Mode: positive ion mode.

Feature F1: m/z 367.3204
strong (>30%): 69.0702 [C5H9+] 83.0857 [C6H11+] 95.0856 [C7H11+] 109.1014 [C8H13+] 123.1171 [C9H15+] 349.3106 [C23H41O2+ loss of H2O]
medium (5-30%): 57.0705 [C4H9+] 71.0860 [C5H11+] 80.9482 81.0702 [C6H9+] 82.9452 85.0650 [C5H9O+] 85.1015 [C6H13+] 90.9768 91.8901 93.0699 [C7H9+] 96.9221 97.0650 [C6H9O+] 97.1014 [C7H13+] 99.0807 [C6H11O+] 101.0599 [C5H9O2+] 107.0857 [C8H11+] 111.1171 [C8H15+] 121.1017 123.0808 125.0965 [C8H13O+] 127.1118 [C8H15O+] 133.1015 [C10H13+] 135.1172 [C10H15+] 137.1332 [C10H17+] 149.1329 [C11H17+] 151.1487 [C11H19+] 165.1640 [C12H21+] 184.8896 191.1798 [C14H23+] 350.3146
Identity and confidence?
C23H43O3+; most likely C23H42O3 as [M+H]+. No structure assigned. tR 379 s.

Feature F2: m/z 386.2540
strong (>30%): 74.0967 95.0856 [C7H11+] 97.0649 [C6H9O+] 99.0441 [C5H7O2+] 101.0599 [C5H9O2+] 107.0856 [C8H11+] 109.1014 [C8H13+] 111.0807 [C7H11O+] 113.0599 [C6H9O2+] 121.1015 123.0807 123.1170 [C9H15+] 137.0966 [C9H13O+]
medium (5-30%): 55.0548 [C4H7+] 59.0496 [C3H7O+] 67.0547 [C5H7+] 69.0702 [C5H9+] 71.0495 [C4H7O+] 81.0701 [C6H9+] 83.0857 [C6H11+] 93.0700 [C7H9+] 95.0492 [C6H7O+] 99.0805 [C6H11O+] 109.0650 [C7H9O+] 115.0756 [C6H11O2+] 119.0859 [C9H11+] 125.0965 [C8H13O+] 139.0761 [C8H11O2+] 139.1121 [C9H15O+] 141.0914 [C8H13O2+] 147.1173 [C11H15+] 151.1120 [C10H15O+] 157.0864 [C8H13O3+] 159.1170 [C12H15+] 169.0861 [C9H13O3+] 177.1280 [C12H17O+]
Best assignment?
Tentative composition C20H36NO6+. tR 268 s.

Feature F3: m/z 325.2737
strong (>30%): 69.0702 [C5H9+] 83.0856 [C6H11+] 95.0856 [C7H11+] 101.0598 [C5H9O2+] 109.1013 [C8H13+] 123.1170 [C9H15+]
medium (5-30%): 55.0548 [C4H7+] 57.0703 [C4H9+] 60.0448 71.0858 [C5H11+] 79.0544 [C6H7+] 80.9480 81.0701 [C6H9+] 85.0648 [C5H9O+] 85.1012 [C6H13+] 97.1013 [C7H13+] 99.0806 [C6H11O+] 107.0856 [C8H11+] 110.1047 111.1170 [C8H15+] 121.1014 123.0805 125.0962 [C8H13O+] 135.1171 [C10H15+] 137.1328 [C10H17+] 147.1172 149.1326 [C11H17+] 151.1484 [C11H19+] 163.1483 [C12H19+] 165.8346 178.1670 216.8908 221.1907 239.0181 261.8594 307.2627
What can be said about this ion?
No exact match. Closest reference: MG 16:1 ([M+H-H2O]+ 311.2581), shifted by +14.0157 (+CH2). Ion formula C20H37O3+. The link is tentative. tR 341 s.

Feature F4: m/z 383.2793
strong (>30%): 69.0702 [C5H9+] 95.0855 [C7H11+] 109.1014 [C8H13+] 123.1169 [C9H15+] 137.0965 [C9H13O+]
medium (5-30%): 55.0548 [C4H7+] 67.0547 [C5H7+] 81.0702 [C6H9+] 83.0859 [C6H11+] 97.0651 [C6H9O+] 97.1013 [C7H13+] 99.0443 [C5H7O2+] 107.0859 [C8H11+] 109.0652 [C7H9O+] 111.0807 [C7H11O+] 111.1172 [C8H15+] 113.0601 [C6H9O2+] 119.0859 [C9H11+] 121.1016 123.0809 125.0967 [C8H13O+] 135.1174 [C10H15+] 137.1333 [C10H17+] 139.1123 [C9H15O+] 143.1071 [C8H15O2+] 147.1176 [C11H15+] 149.1327 [C11H17+] 151.1122 [C10H15O+] 151.1487 [C11H19+] 155.1069 [C9H15O2+] 163.1483 [C12H19+] 179.1438 [C12H19O+] 277.2531 [C19H33O+] 317.2070 319.2643 [C21H35O2+ loss of CH2O2 + H2O] 347.2588 [C22H35O3+ loss of 2 H2O]
Which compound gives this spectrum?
The ion is C22H39O5+. tR 314 s.

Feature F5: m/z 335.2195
strong (>30%): 247.2033 [C15H28NaO+ loss of C3H4O3] 335.2193 [precursor]
medium (5-30%): 123.0806 273.2187 [C17H30NaO+ loss of CH2O3] 317.2089 [C18H30NaO3+ loss of H2O] 318.2124
weak (<5%): 69.0702 [C5H9+] 80.9480 81.0700 82.9450 90.9767 91.8896 93.0698 95.0856 [C7H11+] 97.0649 [C6H9O+] 99.0440 [C5H7O2+] 107.0856 [C8H11+] 109.0649 [C7H9O+] 109.1013 [C8H13+] 111.0054 [C3H4NaO3+] 111.0806 [C7H11O+] 113.0598 [C6H9O2+] 119.0859 121.1013 123.0418 [C5H8NaO2+] 123.1169 [C9H15+] 135.1172 137.0965 [C9H13O+] 139.0758 [C8H11O2+] 149.1327 [C11H17+] 179.1073 190.1591 248.2072 277.1783 [C15H26NaO3+ loss of C3H6O] 279.1932 [C15H28NaO3+ loss of C3H4O] 289.2136 [C17H30NaO2+ loss of CH2O2]
Identity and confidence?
C18H32NaO4+; most likely C18H32O4 as [M+Na]+. No structure assigned. tR 285 s.

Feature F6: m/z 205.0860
strong (>30%): 149.0236 [C8H5O3+ loss of C4H8]
medium (5-30%): 57.0705 [C4H9+] 80.9480 115.9645 116.0532 150.0271
weak (<5%): 81.0702 88.0215 101.9793 113.9640 121.1014 128.9343 130.9082 132.8829 143.8702 191.2312 205.0868 [precursor]
Identity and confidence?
The ion is C12H13O3+. tR 348 s.
Chance of each structure for C12H14O4 [M+H-H2O]+: Diethyl phthalate, CCOC(=O)c1ccccc1C(=O)OCC (25%); Monobutyl phthalate, CCCCOC(=O)c1ccccc1C(=O)O (7%); not listed (68%)

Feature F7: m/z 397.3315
strong (>30%): 95.0856 [C7H11+] 109.1014 [C8H13+] 123.1170 [C9H15+] 151.1483 [C11H19+]
medium (5-30%): 55.0548 [C4H7+] 67.0546 [C5H7+] 69.0702 [C5H9+] 71.0858 [C5H11+] 81.0701 [C6H9+] 83.0857 [C6H11+] 85.0649 [C5H9O+] 97.1012 [C7H13+] 101.0599 [C5H9O2+] 107.0856 [C8H11+] 110.1047 111.1171 [C8H15+] 121.1013 125.0963 [C8H13O+] 125.1328 [C9H17+] 127.1120 [C8H15O+] 135.1172 [C10H15+] 137.1329 [C10H17+] 143.1070 [C8H15O2+] 149.1325 [C11H17+] 191.1797 [C14H23+] 333.3156 [C23H41O+ loss of CH2O2 + H2O]
weak (<5%): 57.0704 [C4H9+] 80.9480 95.0884 97.0648 [C6H9O+] 123.0809 153.1274 163.1482 [C12H19+] 165.1640 [C12H21+] 309.3162 389.9512
Best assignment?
C24H45O4+; most likely C24H44O4 as [M+H]+. No structure assigned. tR 375 s.

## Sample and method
Species: Mus musculus
Mass spectrometer: Q Exactive
Material: feces
Treatment: mono-colonized with Ruminococcus gnavus
Project: Mono-Colonized GF Reporter Mice
MassIVE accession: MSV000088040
